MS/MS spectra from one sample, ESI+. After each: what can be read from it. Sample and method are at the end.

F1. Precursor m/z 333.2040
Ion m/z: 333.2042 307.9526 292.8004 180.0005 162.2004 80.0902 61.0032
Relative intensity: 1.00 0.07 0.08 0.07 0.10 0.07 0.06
Not annotated. Eluted at 397 s.

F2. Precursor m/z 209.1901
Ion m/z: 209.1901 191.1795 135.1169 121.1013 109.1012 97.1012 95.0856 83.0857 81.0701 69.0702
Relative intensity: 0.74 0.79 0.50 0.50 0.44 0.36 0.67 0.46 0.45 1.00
annotation: [precursor] [C14H23+] [C10H15+] [C9H13+] [C8H13+] [C7H13+] [C7H11+] [C6H11+] [C6H9+] [C5H9+]
The ion is C14H25O+. Likely class: Fatty Acyls. Confidence 1.00. Eluted at 349 s.

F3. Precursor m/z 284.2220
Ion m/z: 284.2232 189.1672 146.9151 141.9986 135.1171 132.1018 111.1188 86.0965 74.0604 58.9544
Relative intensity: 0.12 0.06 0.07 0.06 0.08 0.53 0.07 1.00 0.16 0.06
annotation: [precursor] - - - [C10H15+] [C6H14NO2+] - [C5H12N+] [C3H8NO+] -
The ion is C16H30NO3+. Likely class: Carboxylic acids and derivatives. Confidence 1.00. Eluted at 341 s.

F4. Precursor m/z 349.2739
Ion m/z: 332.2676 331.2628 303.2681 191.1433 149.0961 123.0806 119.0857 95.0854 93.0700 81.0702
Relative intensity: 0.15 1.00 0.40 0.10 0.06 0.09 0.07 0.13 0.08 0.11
annotation: - [C22H35O2+] [C21H35O+] [C13H19O+] [C10H13O+] [C8H11O+] [C9H11+] [C7H11+] [C7H9+] [C6H9+]
The ion is C22H37O3+. Confidence 1.00. Eluted at 358 s.

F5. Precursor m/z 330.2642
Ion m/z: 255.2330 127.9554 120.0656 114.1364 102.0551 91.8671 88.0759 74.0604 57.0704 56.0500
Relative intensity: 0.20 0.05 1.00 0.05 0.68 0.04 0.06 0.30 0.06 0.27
annotation: [C16H31O2+] - [C4H10NO3+] - [C4H8NO2+] - [C4H10NO+] [C3H8NO+] [C4H9+] [C3H6N+]
C18H36NO4+; most likely C18H35NO4 as [M+H]+. No structure assigned. Likely class: Carboxylic acids and derivatives. Confidence 0.99. Eluted at 384 s.
Chance of each structure for C18H35NO4 [M+H]+: 2-[2-hydroxyethyl(tetradecanoyl)amino]acetic acid, CCCCCCCCCCCCCC(=O)N(CCO)CC(=O)O: 43%; Thr-C14:0, CCCCCCCCCCCCCC(=O)NC(C(=O)O)C(C)O: 5%; other: 52%

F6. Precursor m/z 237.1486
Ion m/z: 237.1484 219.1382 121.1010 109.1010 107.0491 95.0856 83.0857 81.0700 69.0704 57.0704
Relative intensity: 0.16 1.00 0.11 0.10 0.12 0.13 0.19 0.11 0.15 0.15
annotation: [precursor] [C14H19O2+] [C9H13+] [C8H13+] [C7H7O+] [C7H11+] [C6H11+] [C6H9+] [C5H9+] [C4H9+]
C14H21O3+; most likely C14H20O3 as [M+H]+. No structure assigned. Confidence 0.88. Eluted at 391 s.

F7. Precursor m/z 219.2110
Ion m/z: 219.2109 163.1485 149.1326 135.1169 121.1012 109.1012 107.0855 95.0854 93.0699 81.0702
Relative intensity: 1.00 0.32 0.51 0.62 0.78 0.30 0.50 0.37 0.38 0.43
annotation: [precursor] [C12H19+] [C11H17+] [C10H15+] [C9H13+] [C8H13+] [C8H11+] [C7H11+] [C7H9+] [C6H9+]
The ion is C16H27+. Confidence 1.00. Eluted at 399 s.

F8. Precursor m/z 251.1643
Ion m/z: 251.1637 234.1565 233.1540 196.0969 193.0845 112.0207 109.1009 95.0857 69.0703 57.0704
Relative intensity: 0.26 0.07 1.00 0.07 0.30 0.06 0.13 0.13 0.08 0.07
annotation: [precursor] - [C15H21O2+] - - - [C8H13+] [C7H11+] [C5H9+] [C4H9+]
The ion is C15H23O3+. Confidence 0.99. Eluted at 415 s.

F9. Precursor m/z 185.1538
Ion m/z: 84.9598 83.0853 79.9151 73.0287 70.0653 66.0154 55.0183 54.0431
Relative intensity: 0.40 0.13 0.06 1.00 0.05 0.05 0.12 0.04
annotation: - [C6H11+] - [C3H5O2+] - - [C3H3O+] -
C11H21O2+; most likely C11H20O2 as [M+H]+. No structure assigned. Confidence 0.96. Eluted at 371 s.

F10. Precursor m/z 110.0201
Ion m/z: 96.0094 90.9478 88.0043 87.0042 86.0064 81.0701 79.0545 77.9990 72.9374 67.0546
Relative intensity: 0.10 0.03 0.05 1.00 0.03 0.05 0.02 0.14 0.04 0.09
No annotation. Eluted at 339 s.

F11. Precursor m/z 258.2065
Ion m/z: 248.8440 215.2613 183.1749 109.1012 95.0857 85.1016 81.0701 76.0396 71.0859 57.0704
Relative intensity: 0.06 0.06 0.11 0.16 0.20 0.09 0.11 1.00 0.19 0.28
annotation: - - [C12H23O+] [C8H13+] [C7H11+] [C6H13+] [C6H9+] [C2H6NO2+] [C5H11+] [C4H9+]
[M+H]+ of N-Lauroylglycine (C14H27NO3); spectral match. CCCCCCCCCCCC(=O)NCC(=O)O Chain, branch and double-bond positions are not determined. (Carboxylic acids and derivatives). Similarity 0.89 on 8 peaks. Eluted at 349 s.

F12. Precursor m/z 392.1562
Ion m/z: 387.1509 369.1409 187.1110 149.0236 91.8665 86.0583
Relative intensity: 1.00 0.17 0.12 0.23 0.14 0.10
Unassigned. Eluted at 355 s.

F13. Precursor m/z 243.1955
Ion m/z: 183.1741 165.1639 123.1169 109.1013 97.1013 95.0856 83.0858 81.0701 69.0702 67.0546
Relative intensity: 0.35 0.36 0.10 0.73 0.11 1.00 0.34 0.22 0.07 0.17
annotation: [C12H23O+] [C12H21+] [C9H15+] [C8H13+] [C7H13+] [C7H11+] [C6H11+] [C6H9+] [C5H9+] [C5H7+]
The ion is C14H27O3+. Confidence 1.00. Eluted at 378 s.
Chance of each structure for C14H26O3 [M+H]+: [(Z)-12-hydroxydodec-9-enyl] acetate, CC(=O)OCCCCCCCCC=CCCO: 15%; other: 85%

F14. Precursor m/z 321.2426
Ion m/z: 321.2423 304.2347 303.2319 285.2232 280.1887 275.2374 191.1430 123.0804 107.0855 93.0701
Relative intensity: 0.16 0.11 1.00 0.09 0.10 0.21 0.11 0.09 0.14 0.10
annotation: [precursor] - [C20H31O2+] - - [C19H31O+] [C13H19O+] [C8H11O+] [C8H11+] [C7H9+]
C20H33O3+; most likely C20H32O3 as [M+H]+. No structure assigned. Confidence 0.92. Eluted at 318 s.

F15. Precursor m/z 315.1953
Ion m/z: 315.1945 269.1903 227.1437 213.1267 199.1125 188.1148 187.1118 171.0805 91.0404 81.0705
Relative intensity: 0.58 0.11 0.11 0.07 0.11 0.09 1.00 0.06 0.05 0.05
annotation: [precursor] [C19H25O+] [C16H19O+] [C15H17O+] [C14H15O+] - [C13H15O+] [C12H11O+] - -
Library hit: 1,4a-dimethyl-9-oxo-7-propan-2-yl-3,4,10,10a-tetrahydro-2H-phenanthrene-1-carboxylic acid; C20H26O3; [M+H]+; CC(C)c1ccc2c(c1)C(=O)CC1C(C)(C(=O)O)CCCC21C. Stereochemistry is not determined. Class: Lipids and lipid-like molecules > Prenol lipids. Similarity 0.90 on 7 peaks. Eluted at 364 s.

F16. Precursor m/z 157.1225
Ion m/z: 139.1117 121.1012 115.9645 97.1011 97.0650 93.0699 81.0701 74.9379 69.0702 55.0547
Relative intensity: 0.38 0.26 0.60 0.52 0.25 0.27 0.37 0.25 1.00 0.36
annotation: [C9H15O+] [C9H13+] - [C7H13+] [C6H9O+] [C7H9+] [C6H9+] - [C5H9+] [C4H7+]
The ion is C9H17O2+. Likely class: Lactones. Confidence 1.00. Eluted at 352 s.
Chance of each structure for C9H16O2 [M+H]+: Delta-nonalactone, CCCCC1CCCC(=O)O1: 35%; -Nonanolactone, CCCCCC1CCC(=O)O1: 9%; 3-Methyl-4-octanolide, CCCCC1OC(=O)CC1C: 8%; 4-hexyloxetan-2-one, CCCCCCC1CC(=O)O1: 4%; other: 44%

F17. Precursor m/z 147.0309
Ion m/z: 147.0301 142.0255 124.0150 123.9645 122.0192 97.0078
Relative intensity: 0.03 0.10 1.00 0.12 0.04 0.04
Unknown. Eluted at 412 s.

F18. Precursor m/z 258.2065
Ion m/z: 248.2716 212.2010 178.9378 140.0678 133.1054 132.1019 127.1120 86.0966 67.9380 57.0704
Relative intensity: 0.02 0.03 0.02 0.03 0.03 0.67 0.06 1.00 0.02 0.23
annotation: - [C13H26NO+] - - - [C6H14NO2+] [C8H15O+] [C5H12N+] - [C4H9+]
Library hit: Leu-C8:0; C14H27NO3; [M+H]+; CCCCCCCC(=O)NC(CC(C)C)C(=O)O. Regioisomers cannot be ruled out by MS2. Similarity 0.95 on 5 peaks. Eluted at 318 s.

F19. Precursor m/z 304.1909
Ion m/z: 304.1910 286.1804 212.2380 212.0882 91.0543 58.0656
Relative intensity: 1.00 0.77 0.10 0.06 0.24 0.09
annotation: [precursor] [C18H24NO2+] - - [C7H7+] [C3H8N+]
The ion is C18H26NO3+. Confidence 0.99. Eluted at 370 s.

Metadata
Organism or sample type: Pseudomonas psychrophila
Acquired on: Q Exactive
Preparation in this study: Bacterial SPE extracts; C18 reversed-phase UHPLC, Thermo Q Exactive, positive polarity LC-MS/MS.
Method: C18 RP, positive, Q Exactive
Dataset: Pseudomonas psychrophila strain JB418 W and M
Keywords: bacteria, cheese culture
